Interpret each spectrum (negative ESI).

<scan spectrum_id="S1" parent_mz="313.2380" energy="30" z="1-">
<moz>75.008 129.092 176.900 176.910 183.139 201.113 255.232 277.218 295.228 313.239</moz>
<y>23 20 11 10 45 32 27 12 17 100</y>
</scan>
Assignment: Ion formula C18H33O4-; adduct and structure open. Class: Fatty Acyls. Estimated probability 1.00. It comes off at 6.1 min.

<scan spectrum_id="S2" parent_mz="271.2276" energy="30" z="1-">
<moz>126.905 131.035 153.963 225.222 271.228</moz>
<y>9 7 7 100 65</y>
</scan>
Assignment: Ion formula C16H31O3-; adduct and structure open. Class: Fatty Acyls. Estimated probability 1.00. It comes off at 6.1 min.

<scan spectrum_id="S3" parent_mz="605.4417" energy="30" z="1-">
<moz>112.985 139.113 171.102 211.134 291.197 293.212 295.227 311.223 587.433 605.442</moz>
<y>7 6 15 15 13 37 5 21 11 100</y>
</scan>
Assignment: Fragments: 311.223 C18H31O4-, 293.212 C18H29O3-, 171.102 C9H15O3-. Best ion formula, uncertain: C36H61O7-. Estimated probability 0.66. It comes off at 6.1 min.

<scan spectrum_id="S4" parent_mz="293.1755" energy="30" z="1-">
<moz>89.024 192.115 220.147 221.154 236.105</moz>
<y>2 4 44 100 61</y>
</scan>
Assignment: Precursor ion composition C17H25O4-; no structure assigned. It comes off at 6.2 min.

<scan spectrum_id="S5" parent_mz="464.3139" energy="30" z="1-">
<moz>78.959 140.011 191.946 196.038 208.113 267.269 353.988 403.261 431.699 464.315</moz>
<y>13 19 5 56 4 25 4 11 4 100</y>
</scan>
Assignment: Main product ions: 267.269 C18H35O-, 196.038 C5H11NO5P-. Ion formula C23H47NO6P-; adduct and structure open. Class: Glycerophospholipids. Estimated probability 1.00. It comes off at 6.2 min.

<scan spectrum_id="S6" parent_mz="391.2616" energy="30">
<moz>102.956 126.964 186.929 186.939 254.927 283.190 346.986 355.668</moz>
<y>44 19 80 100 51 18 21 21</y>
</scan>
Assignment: No annotation. It comes off at 6.3 min.

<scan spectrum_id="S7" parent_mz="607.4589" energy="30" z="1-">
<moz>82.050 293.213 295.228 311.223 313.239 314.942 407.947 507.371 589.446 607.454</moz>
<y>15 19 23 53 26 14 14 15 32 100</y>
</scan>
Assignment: Best ion formula, uncertain: C36H63O7-. Estimated probability 0.64. It comes off at 6.3 min.

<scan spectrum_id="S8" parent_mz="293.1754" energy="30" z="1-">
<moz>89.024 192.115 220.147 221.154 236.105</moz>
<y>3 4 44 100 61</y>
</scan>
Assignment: Level 4: C17H25O4-. It comes off at 6.3 min.

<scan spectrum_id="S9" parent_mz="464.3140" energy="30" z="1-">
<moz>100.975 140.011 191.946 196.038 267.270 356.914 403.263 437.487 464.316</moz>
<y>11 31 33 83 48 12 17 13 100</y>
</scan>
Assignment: Main product ions: 267.270 C18H35O-, 196.038 C5H11NO5P-. Ion formula C23H47NO6P-; adduct and structure open. Estimated probability 1.00. It comes off at 6.3 min.

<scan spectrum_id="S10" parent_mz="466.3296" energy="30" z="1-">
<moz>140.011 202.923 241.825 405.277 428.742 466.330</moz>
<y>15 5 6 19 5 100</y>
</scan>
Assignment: Fragments: 405.277 C21H42O5P-, 140.011 C2H7NO4P-. Ion formula C23H49NO6P-; adduct and structure open. Estimated probability 0.92. It comes off at 6.3 min.

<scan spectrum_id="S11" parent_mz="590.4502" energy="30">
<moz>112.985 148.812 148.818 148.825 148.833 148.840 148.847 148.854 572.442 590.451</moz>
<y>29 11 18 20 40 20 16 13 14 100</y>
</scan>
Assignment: Unknown. It comes off at 6.3 min.

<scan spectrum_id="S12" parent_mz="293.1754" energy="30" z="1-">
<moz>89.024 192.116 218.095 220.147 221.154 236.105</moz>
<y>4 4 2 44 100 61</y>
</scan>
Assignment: The ion is best explained as C17H25O4-. It comes off at 6.4 min.

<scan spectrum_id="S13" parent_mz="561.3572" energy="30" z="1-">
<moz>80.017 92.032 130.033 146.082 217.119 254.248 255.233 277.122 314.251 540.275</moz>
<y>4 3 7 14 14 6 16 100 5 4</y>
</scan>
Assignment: Fragment formulas: 255.233 C16H31O2-, 217.119 C9H17N2O4-, 146.082 C6H12NO3-. Ion formula C28H53N2O7S-; adduct and structure open. Estimated probability 0.91. It comes off at 6.5 min.

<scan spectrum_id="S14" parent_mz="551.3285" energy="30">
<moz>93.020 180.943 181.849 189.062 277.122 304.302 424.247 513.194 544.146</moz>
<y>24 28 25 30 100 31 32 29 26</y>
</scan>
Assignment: Unassigned. It comes off at 6.5 min.

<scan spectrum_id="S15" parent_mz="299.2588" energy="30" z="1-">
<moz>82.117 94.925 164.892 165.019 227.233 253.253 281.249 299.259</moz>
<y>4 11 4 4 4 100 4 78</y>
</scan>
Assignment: Assigned ions: 281.249 C18H33O2-, 253.253 C17H33O-. Ion formula C18H35O3-; adduct and structure open. Estimated probability 1.00. It comes off at 6.6 min.

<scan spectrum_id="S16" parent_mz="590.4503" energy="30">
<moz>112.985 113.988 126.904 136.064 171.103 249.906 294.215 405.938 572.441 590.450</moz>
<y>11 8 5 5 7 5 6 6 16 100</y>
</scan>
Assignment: Unassigned. It comes off at 6.8 min.

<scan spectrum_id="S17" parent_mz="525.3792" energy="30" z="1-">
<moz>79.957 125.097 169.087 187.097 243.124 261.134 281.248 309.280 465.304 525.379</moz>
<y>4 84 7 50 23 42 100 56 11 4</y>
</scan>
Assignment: Fragment formulas: 309.280 C20H37O2-, 281.248 C18H33O2-, 261.134 C12H21O6-, 243.124 C12H19O5-, 187.097 C9H15O4-, 125.097 C8H13O-. Ion formula C30H53O7-; adduct and structure open. Class: Glycerolipids. Estimated probability 1.00. It comes off at 6.8 min.

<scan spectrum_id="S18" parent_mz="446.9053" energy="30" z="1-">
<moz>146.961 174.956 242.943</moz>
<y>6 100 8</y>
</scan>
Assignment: No annotation. It comes off at 6.8 min.

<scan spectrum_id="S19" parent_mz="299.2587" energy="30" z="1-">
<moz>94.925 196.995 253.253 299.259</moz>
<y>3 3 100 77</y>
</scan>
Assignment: Ion formula C18H35O3-; adduct and structure open. Class: Fatty Acyls. Estimated probability 0.99. It comes off at 6.9 min.

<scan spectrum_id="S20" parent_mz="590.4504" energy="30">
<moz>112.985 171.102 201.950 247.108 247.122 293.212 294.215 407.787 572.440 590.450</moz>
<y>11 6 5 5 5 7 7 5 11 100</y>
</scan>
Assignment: No annotation. It comes off at 6.9 min.

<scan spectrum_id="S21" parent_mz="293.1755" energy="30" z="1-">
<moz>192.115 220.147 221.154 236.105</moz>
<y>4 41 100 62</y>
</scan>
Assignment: Level 4: C17H25O4-. It comes off at 6.9 min.

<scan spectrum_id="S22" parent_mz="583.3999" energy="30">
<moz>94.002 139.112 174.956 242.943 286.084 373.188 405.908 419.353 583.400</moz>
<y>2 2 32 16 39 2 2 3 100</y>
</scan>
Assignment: Unassigned. It comes off at 7.0 min.

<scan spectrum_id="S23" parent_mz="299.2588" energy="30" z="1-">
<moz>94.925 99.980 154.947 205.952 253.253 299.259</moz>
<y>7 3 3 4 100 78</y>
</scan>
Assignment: Ion formula C18H35O3-; adduct and structure open. Class: Fatty Acyls. Estimated probability 1.00. It comes off at 7.0 min.

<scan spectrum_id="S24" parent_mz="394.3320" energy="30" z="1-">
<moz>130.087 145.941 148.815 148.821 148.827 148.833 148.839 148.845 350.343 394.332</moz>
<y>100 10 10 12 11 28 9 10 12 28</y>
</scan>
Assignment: Fragment formulas: 350.343 C23H44NO-, 130.087 C6H12NO2-. C24H44NO3-; most likely C24H45NO3 as [M-H]-. No structure assigned. Class: Carboxylic acids and derivatives. Estimated probability 0.95. It comes off at 7.0 min.

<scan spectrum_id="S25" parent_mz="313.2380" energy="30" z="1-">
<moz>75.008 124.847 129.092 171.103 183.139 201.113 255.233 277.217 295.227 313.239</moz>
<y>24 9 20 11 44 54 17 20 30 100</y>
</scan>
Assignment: Ion formula C18H33O4-; adduct and structure open. Class: Fatty Acyls. Estimated probability 1.00. It comes off at 7.0 min.

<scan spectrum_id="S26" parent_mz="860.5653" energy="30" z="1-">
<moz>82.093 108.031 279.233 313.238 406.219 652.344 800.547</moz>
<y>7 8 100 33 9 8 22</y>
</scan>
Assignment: Fragment formulas: 313.238 C18H33O4-, 279.233 C18H31O2-. C45H83NO12P-; most likely C44H82NO10P as [M+HCOO]-. No structure assigned. Estimated probability 0.96. It comes off at 7.0 min.

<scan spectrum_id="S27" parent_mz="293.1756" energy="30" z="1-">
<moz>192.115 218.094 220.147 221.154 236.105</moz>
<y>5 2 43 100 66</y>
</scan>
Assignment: Level 4: C17H25O4-. It comes off at 7.1 min.

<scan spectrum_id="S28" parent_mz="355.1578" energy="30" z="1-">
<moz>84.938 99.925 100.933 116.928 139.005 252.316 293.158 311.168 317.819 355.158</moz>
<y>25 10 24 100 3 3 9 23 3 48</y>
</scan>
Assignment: No confident match or formula. It comes off at 7.1 min.

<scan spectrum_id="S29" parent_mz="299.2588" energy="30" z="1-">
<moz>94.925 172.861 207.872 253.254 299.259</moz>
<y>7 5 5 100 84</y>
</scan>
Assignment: Ion formula C18H35O3-; adduct and structure open. Class: Fatty Acyls. Estimated probability 1.00. It comes off at 7.1 min.

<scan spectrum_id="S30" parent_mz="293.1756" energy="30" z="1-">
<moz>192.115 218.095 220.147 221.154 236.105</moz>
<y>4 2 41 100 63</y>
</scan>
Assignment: Precursor ion composition C17H25O4-; no structure assigned. It comes off at 7.2 min.

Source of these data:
Source: Helicoverpa armigera
Instrument: Thermo Fusion Tribrid Orbitrap
Preparation in this study: Lipids extracted from whole larvae with MTBE/methanol/water (Matyash); reversed-phase UPLC, Orbitrap Fusion Tribrid, ESI positive and negative modes, MS1 120,000 resolution, data-dependent MS/MS.
Study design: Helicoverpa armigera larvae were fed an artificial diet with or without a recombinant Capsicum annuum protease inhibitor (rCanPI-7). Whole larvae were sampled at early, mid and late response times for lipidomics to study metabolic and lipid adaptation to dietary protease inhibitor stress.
This injection: material: whole larvae; medium: artificial diet; time: early response (0.5-6 h); treatment: artificial diet (control); method: negative mode
Data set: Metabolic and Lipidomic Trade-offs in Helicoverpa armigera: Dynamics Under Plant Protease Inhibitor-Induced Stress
